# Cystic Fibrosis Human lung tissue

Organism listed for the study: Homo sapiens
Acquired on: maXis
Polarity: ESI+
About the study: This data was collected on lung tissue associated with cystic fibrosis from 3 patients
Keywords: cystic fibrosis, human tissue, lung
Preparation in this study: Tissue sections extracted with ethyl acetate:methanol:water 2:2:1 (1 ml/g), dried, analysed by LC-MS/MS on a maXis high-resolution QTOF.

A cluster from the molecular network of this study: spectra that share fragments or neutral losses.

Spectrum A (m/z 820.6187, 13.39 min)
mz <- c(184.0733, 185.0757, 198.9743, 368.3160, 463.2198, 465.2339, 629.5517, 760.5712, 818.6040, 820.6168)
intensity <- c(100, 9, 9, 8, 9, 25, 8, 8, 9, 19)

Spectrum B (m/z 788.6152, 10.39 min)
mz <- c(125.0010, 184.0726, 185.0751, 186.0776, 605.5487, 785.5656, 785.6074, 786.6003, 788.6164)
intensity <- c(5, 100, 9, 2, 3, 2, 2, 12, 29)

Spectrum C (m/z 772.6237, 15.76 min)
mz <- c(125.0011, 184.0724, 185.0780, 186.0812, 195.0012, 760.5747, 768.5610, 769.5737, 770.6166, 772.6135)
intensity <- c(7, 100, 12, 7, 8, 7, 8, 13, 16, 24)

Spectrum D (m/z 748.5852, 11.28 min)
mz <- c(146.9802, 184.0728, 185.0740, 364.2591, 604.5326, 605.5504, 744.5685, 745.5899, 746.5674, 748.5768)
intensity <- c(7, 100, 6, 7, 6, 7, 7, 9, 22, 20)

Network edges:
C to B: +15.9915, +O
D to B: +40.0300, +C3H4
C to A: +47.9950, +C4

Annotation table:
B: Fragments are those of a phosphatidylcholine. Mass fits PC 36:1, C44H86NO8P, as [M+H]+.
C: [M+H]+ of PC O-36:2, C44H86NO7P (rule-based lipid annotation).
D: Likely formula C41H82NO8P ([M+H]+, ion C41H83NO8P+). Class: Glycerophospholipids.
A: Level 3: PC O-40:6 | C48H86NO7P | [M+H]+.
